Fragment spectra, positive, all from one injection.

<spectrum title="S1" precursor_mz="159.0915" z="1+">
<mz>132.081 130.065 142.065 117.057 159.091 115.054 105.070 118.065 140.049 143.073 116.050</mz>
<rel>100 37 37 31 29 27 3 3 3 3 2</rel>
<ann>"C9H10N+ (loss of HCN)" "C9H8N+ (loss of CH3N)" "C10H8N+ (loss of NH3)" "C8H7N+•" "C10H11N2+ (precursor)" "C9H7+ (loss of CH4N2)" "" "" "" "" ""</ann>
</spectrum>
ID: Ion C10H11N2+, likely [M+H]+ of C10H10N2; structure open. Elutes at 3.8 min.

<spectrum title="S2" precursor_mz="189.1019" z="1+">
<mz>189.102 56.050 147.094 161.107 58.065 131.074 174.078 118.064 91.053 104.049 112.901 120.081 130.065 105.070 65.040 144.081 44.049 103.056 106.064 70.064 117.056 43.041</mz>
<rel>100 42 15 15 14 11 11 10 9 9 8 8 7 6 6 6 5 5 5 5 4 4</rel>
<ann>"C11H13N2O+ (precursor)" "C3H6N+" "" "C10H13N2+ (loss of CO)" "C3H8N+" "" "C10H10N2O+•" "C8H8N+ (loss of C3H5NO)" "C7H7+ (loss of C4H6N2O)" "C7H6N+ (loss of C4H7NO)" "" "C8H10N+ (loss of C3H3NO)" "C9H8N+ (loss of C2H5NO)" "C8H9+ (loss of C3H4N2O)" "" "C10H10N+ (loss of CH3NO)" "C2H6N+" "" "C7H8N+ (loss of C4H5NO)" "" "" ""</ann>
</spectrum>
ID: [M+H]+ of C11H12N2O: Antipyrine, Cc1cc(=O)n(-c2ccccc2)n1C, or an isomer much like it. Class: Azoles. Elutes at 5.6 min.
Chance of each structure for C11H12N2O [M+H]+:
  Antipyrine, Cc1cc(=O)n(-c2ccccc2)n1C, p=0.45
  other, p=0.55

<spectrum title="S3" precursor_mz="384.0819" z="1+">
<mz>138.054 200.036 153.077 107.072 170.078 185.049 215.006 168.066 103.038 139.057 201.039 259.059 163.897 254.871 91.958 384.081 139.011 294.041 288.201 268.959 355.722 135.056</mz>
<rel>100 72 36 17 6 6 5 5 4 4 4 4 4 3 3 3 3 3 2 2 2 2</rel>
<ann>"C7H8NO2+ (piece *c1nccc(OC)c1OC)" "C8H7FNO4+" "C8H11NO2+•" "C7H9N+•" "C9H10F2N+" "" "" "C5H11FNO4+" "" "" "" "" "" "" "" "C16H16F2N3O4S+ (precursor)" "" "" "" "" "" ""</ann>
</spectrum>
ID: [M+H]+ of Pantoprazole (C16H15F2N3O4S); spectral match. c1(OC)c(OC)ccnc1CS(=O)c1nc2ccc(OC(F)F)cc2[nH]1 A positional isomer or stereoisomer could give the same spectrum. (Organoheterocyclic compounds / Benzimidazoles). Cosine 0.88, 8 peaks. Elutes at 7.2 min.

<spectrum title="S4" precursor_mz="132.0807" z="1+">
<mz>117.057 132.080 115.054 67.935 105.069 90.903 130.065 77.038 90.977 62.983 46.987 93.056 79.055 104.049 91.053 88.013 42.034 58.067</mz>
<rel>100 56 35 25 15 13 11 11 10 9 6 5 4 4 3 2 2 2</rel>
<ann>"C8H7N+•" "C9H10N+ (precursor)" "C9H7+ (loss of NH3)" "" "C8H9+ (loss of HCN)" "" "" "C6H5+ (loss of C3H5N)" "" "" "" "" "" "C7H6N+ (loss of C2H4)" "" "" "" ""</ann>
</spectrum>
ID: Ion formula C9H10N+; adduct and structure open. Elutes at 3.9 min.

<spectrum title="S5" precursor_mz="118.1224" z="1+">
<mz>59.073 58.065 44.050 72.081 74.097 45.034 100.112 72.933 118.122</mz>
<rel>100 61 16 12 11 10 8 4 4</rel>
<ann>"" "C3H8N+ (loss of C3H8O)" "C2H6N+ (loss of C4H10O)" "C4H10N+ (loss of C2H6O)" "" "C2H5O+ (loss of C4H11N)" "C6H14N+ (loss of H2O)" "" "C6H16NO+ (precursor)"</ann>
</spectrum>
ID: Ion formula C6H16NO+; adduct and structure open. Class: Organonitrogen compounds. Elutes at 4.3 min.

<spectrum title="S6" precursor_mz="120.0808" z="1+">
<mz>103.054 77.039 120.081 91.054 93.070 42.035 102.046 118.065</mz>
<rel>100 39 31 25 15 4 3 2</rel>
<ann>"C8H7+ (loss of NH3)" "C6H5+ (loss of C2H5N)" "C8H10N+ (precursor)" "C7H7+ (loss of CH3N)" "C7H9+ (loss of HCN)" "C2H4N+ (loss of C6H6)" "" ""</ann>
</spectrum>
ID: Ion formula C8H10N+; adduct and structure open. Elutes at 3.2 min.

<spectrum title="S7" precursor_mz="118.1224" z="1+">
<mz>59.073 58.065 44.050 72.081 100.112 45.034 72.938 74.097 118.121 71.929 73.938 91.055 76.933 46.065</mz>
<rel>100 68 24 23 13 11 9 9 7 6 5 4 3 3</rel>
<ann>"" "C3H8N+ (loss of C3H8O)" "C2H6N+ (loss of C4H10O)" "C4H10N+ (loss of C2H6O)" "C6H14N+ (loss of H2O)" "C2H5O+ (loss of C4H11N)" "" "C4H12N+ (loss of C2H4O)" "C6H16NO+ (precursor)" "" "" "" "" ""</ann>
</spectrum>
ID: Ion formula C6H16NO+; adduct and structure open. Class: Organonitrogen compounds. Elutes at 3.3 min.

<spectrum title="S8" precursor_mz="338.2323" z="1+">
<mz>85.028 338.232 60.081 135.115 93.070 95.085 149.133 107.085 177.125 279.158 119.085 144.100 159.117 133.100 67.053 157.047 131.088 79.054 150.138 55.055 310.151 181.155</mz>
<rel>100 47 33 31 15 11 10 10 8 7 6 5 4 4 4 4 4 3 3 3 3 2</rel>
<ann>"C4H5O2+" "C19H32NO4+ (precursor)" "C3H10N+" "" "C7H9+" "C7H11+" "C11H17+" "C8H11+" "" "C16H23O4+ (loss of C3H9N)" "C9H11+" "" "" "C10H13+" "" "" "" "" "" "" "" ""</ann>
</spectrum>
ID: Level 3: CAR 12:3 | C19H31NO4 | [M+H]+. The chain is known only by its carbons and double bonds. Elutes at 8.0 min.

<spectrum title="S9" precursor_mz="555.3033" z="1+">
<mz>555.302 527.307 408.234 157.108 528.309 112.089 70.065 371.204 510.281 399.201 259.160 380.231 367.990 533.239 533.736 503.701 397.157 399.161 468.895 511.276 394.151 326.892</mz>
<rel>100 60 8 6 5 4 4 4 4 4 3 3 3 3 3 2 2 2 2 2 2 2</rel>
<ann>"C27H39N8O5+ (precursor)" "C26H39N8O4+ (loss of CO)" "C18H30N7O4+" "C6H13N4O+" "" "" "C4H8N+" "C15H27N6O5+" "C26H36N7O4+ (loss of CH3NO)" "C21H27N4O4+" "" "" "" "" "" "" "" "" "" "C25H35N8O4+ (loss of C2H4O)" "C20H20N5O4+" ""</ann>
</spectrum>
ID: Ion C27H39N8O5+, likely [M+H]+ of C27H38N8O5; structure open. Class: Carboxylic acids and derivatives. Elutes at 4.8 min.
Chance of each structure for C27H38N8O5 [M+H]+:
  N=C(N)NCCCC1NC(=O)C(Cc2ccccc2)NC(=O)CNC(=O)C2CCCN2C(=O)C2CCCN2C1=O (in silico), p=0.07
  N=C(N)NCCCC1NC(=O)C2CCCN2C(=O)C(Cc2ccccc2)NC(=O)CNC(=O)C2CCCN2C1=O (in silico), p=0.05
  N=C(N)NCCCC1NC(=O)C2CCCN2C(=O)CNC(=O)C2CCCN2C(=O)C(Cc2ccccc2)NC1=O (in silico), p=0.03
  other, p=0.85

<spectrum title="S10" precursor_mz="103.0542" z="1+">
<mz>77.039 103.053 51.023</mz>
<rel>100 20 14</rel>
<ann>"C6H5+ (loss of C2H2)" "C8H7+ (precursor)" "C4H3+ (loss of C4H4)"</ann>
</spectrum>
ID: Ion formula C8H7+; adduct and structure open. Elutes at 3.2 min.

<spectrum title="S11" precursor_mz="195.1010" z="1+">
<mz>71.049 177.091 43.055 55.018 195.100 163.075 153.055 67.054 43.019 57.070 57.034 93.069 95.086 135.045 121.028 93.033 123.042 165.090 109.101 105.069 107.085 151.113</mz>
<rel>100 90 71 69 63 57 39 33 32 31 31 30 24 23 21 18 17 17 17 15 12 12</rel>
<ann>"C4H7O+" "C11H13O2+ (loss of H2O)" "C3H7+" "C3H3O+" "C11H15O3+ (precursor)" "C10H11O2+ (loss of CH4O)" "C8H9O3+ (loss of C3H6)" "C5H7+" "C2H3O+" "C4H9+" "C3H5O+" "C7H9+" "C7H11+" "" "C7H5O2+ (loss of C4H10O)" "C6H5O+" "" "C10H13O2+ (loss of CH2O)" "C8H13+ (loss of C3H2O3)" "C8H9+ (loss of C3H6O3)" "C8H11+ (loss of C3H4O3)" ""</ann>
</spectrum>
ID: Ion formula C11H15O3+; adduct and structure open. Elutes at 8.7 min.

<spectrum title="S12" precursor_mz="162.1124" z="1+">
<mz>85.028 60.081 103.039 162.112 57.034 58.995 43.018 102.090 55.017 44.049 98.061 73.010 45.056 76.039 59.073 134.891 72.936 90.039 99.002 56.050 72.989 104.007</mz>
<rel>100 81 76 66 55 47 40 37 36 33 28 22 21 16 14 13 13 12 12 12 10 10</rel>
<ann>"C4H5O2+ (loss of C3H11NO)" "C3H10N+" "C4H7O3+ (loss of C3H9N)" "C7H16NO3+ (precursor)" "C3H5O+" "" "C2H3O+" "" "C3H3O+" "C2H6N+" "" "" "" "C2H6NO2+ (loss of C5H10O)" "" "" "" "" "" "C3H6N+" "" ""</ann>
</spectrum>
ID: Ion formula C7H16NO3+; adduct and structure open. Elutes at 1.6 min.

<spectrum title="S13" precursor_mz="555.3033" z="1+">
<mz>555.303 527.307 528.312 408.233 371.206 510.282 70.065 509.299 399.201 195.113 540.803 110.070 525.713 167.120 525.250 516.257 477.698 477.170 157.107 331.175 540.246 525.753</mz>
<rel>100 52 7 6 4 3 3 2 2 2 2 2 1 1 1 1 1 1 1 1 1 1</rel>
<ann>"C27H39N8O5+ (precursor)" "C26H39N8O4+ (loss of CO)" "" "C18H30N7O4+" "C20H27N4O3+" "C26H36N7O4+ (loss of CH3NO)" "C4H8N+" "C26H37N8O3+ (loss of CH2O2)" "" "" "" "" "" "" "" "" "" "" "" "" "" ""</ann>
</spectrum>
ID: Ion C27H39N8O5+, likely [M+H]+ of C27H38N8O5; structure open. Class: Carboxylic acids and derivatives. Elutes at 5.3 min.
Chance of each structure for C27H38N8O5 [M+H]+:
  N=C(N)NCCCC1NC(=O)C(Cc2ccccc2)NC(=O)CNC(=O)C2CCCN2C(=O)C2CCCN2C1=O (in silico), p=0.07
  N=C(N)NCCCC1NC(=O)C2CCCN2C(=O)C(Cc2ccccc2)NC(=O)CNC(=O)C2CCCN2C1=O (in silico), p=0.05
  N=C(N)NCCCC1NC(=O)C2CCCN2C(=O)CNC(=O)C2CCCN2C(=O)C(Cc2ccccc2)NC1=O (in silico), p=0.03
  other, p=0.85

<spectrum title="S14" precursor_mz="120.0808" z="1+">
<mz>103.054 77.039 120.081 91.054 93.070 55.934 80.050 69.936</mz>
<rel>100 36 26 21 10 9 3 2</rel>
<ann>"C8H7+ (loss of NH3)" "C6H5+ (loss of C2H5N)" "C8H10N+ (precursor)" "C7H7+ (loss of CH3N)" "C7H9+ (loss of HCN)" "" "" ""</ann>
</spectrum>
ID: Ion formula C8H10N+; adduct and structure open. Elutes at 5.3 min.

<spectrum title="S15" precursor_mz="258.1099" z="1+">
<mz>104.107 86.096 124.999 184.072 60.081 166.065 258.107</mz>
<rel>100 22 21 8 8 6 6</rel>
<ann>"C5H14NO+" "C5H12N+" "C2H6O4P+" "" "C3H10N+" "" "C8H21NO6P+ (precursor)"</ann>
</spectrum>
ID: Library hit: Glycero-3-phosphocholine; C8H20NO6P; [M+H]+; O(CC[N+](C)(C)C)P(=O)([O-])OCC(O)CO. Regioisomers cannot be ruled out by MS2. Class: Glycerophospholipids. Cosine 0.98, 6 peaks. Elutes at 0.8 min.

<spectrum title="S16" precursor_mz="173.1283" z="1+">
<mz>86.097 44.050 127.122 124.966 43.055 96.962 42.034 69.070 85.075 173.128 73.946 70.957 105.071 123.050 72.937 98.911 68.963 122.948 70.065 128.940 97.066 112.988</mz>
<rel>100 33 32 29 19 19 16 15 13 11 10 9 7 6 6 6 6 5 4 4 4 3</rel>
<ann>"C5H12N+ (loss of C3H5NO2)" "C2H6N+" "C7H15N2+ (loss of CH2O2)" "" "C3H7+" "" "C2H4N+" "C5H9+" "C4H9N2+ (loss of C4H8O2)" "C8H17N2O2+ (precursor)" "" "" "" "" "" "" "" "" "C4H8N+" "" "" ""</ann>
</spectrum>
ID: Ion C8H17N2O2+, likely [M+H]+ of C8H16N2O2; structure open. Class: Carboxylic acids and derivatives. Elutes at 3.7 min.

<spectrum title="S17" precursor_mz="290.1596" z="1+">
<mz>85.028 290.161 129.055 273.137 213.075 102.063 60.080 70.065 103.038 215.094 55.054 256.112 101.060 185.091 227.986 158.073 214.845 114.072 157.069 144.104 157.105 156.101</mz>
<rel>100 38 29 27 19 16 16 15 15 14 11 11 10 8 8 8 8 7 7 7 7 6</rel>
<ann>"C4H5O2+" "C13H24NO6+ (precursor)" "C6H9O3+" "" "C10H13O5+ (loss of C3H11NO)" "" "C3H10N+" "C4H8N+" "C4H7O3+" "" "C4H7+" "" "C5H9O2+" "" "" "" "" "" "" "" "" "C8H14NO2+"</ann>
</spectrum>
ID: Lipid: CAR 6:1;O2 (C13H23NO6, [M+H]+). Elutes at 3.3 min.

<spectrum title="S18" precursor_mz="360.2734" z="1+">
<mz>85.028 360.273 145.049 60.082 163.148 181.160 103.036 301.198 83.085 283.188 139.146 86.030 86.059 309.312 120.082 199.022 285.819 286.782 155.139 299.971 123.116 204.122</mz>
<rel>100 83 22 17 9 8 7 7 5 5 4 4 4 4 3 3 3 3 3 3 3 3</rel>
<ann>"C4H5O2+" "C19H38NO5+ (precursor)" "C6H9O4+" "" "C12H19+" "" "" "" "C6H11+" "" "" "" "" "" "" "" "" "" "" "" "" ""</ann>
</spectrum>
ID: acylcarnitine; CAR 12:0;O; C19H37NO5; [M+H]+. Only the carbons, unsaturation and extra oxygens of the chain are known. Elutes at 8.6 min.

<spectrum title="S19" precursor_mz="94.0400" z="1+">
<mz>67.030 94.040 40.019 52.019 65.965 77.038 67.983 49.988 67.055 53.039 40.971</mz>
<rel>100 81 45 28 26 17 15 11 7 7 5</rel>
<ann>"C3H3N2+ (loss of HCN)" "C4H4N3+ (precursor)" "C2H2N+ (loss of C2H2N2)" "C3H2N+ (loss of CH2N2)" "" "" "" "" "" "" ""</ann>
</spectrum>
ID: Ion C4H4N3+, likely [M+H]+ of C4H3N3; structure open. Elutes at 1.5 min.

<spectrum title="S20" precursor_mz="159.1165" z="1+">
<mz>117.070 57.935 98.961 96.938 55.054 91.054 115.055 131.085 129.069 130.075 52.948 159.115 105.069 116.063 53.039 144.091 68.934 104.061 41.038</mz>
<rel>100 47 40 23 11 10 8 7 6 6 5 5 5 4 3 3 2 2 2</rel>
<ann>"C9H9+ (loss of C3H6)" "" "" "" "C4H7+" "C7H7+ (loss of C5H8)" "C9H7+ (loss of C3H8)" "C10H11+ (loss of C2H4)" "C10H9+ (loss of C2H6)" "" "" "C12H15+ (precursor)" "C8H9+ (loss of C4H6)" "" "" "" "" "" ""</ann>
</spectrum>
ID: Ion formula C12H15+; adduct and structure open. Elutes at 7.7 min.

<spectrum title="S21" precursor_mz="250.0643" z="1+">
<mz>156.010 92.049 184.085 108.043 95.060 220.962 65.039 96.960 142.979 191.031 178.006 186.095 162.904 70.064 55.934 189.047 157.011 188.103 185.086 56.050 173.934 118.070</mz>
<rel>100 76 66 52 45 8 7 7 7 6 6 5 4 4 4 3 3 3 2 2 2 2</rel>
<ann>"C6H6NO2S+ (piece *S(=O)(=O)c1ccc(N)cc1)" "C6H6N+ (piece *c1ccc(N)cc1)" "" "C6H6NO+" "C5H7N2+ (piece *Nc1ccccn1)" "" "C5H5+" "" "" "" "" "" "" "" "" "" "" "" "" "" "" ""</ann>
</spectrum>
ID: Sulfapyridine, C11H11N3O2S, [M+H]+, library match (level 2). SMILES Nc1ccc(S(=O)(=O)Nc2ccccn2)cc1 No standard was run, so an isomer is possible. Compound class: Benzenoids / Benzene and substituted derivatives. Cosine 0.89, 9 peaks. Elutes at 4.2 min.

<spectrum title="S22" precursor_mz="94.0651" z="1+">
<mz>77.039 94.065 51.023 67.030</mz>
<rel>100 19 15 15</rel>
<ann>"C6H5+ (loss of NH3)" "C6H8N+ (precursor)" "C4H3+ (loss of C2H5N)" ""</ann>
</spectrum>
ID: Ion formula C6H8N+; adduct and structure open. Class: Benzene and substituted derivatives. Elutes at 2.9 min.

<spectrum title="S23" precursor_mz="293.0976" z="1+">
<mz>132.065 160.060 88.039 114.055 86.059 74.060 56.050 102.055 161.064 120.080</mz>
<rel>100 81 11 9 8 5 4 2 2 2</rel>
<ann>"C5H10NO3+" "C6H10NO4+ (piece *CCN(CC(=O)O)CC(=O)O)" "C3H6NO2+" "C5H8NO2+" "" "C3H8NO+" "C3H6N+" "C4H8NO2+" "" ""</ann>
</spectrum>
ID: Putatively EDTA (C10H16N2O8, [M+H]+): O=C(O)CN(CCN(CC(=O)O)CC(=O)O)CC(=O)O Isomers are not excluded. Belongs to Organic acids and derivatives / Carboxylic acids and derivatives. Elutes at 1.9 min.

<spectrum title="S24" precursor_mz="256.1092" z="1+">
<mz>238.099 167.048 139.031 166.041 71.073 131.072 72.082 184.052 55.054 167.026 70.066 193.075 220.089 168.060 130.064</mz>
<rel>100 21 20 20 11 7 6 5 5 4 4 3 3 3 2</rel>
<ann>"C13H17ClNO+ (loss of H2O)" "C9H10ClN+•" "C8H8Cl+" "C9H9ClN+ (loss of C4H10O2)" "" "" "" "C9H11ClNO+ (loss of C4H8O)" "C4H7+" "C9H8ClO+ (loss of C4H11NO)" "" "" "C13H15ClN+ (loss of 2 H2O)" "" "C9H8N+"</ann>
</spectrum>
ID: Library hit: Radafaxine; C13H18ClNO2; [M+H]+; CC1NC(C)(C)COC1(O)c1cccc(Cl)c1. Isomers are not excluded. Class: Oxazinanes. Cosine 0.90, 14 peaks. Elutes at 5.8 min.

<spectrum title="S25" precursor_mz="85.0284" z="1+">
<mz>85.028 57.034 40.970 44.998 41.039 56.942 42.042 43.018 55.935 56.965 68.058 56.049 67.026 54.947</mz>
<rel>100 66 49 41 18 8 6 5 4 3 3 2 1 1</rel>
<ann>"C4H5O2+ (precursor)" "C3H5O+ (loss of CO)" "" "CHO2+ (loss of C3H4)" "C3H5+ (loss of CO2)" "" "" "C2H3O+ (loss of C2H2O)" "" "" "" "" "" ""</ann>
</spectrum>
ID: Ion formula C4H5O2+; adduct and structure open. Possibly formed in the source. Elutes at 1.2 min.

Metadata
Source: Homo sapiens
Instrument: 6545 Q-TOF LC/MS
This injection: dose: 5 uL injection; method: reversed-phase LC
Study: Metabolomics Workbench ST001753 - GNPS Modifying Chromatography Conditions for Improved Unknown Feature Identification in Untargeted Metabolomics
Tags: GNPS
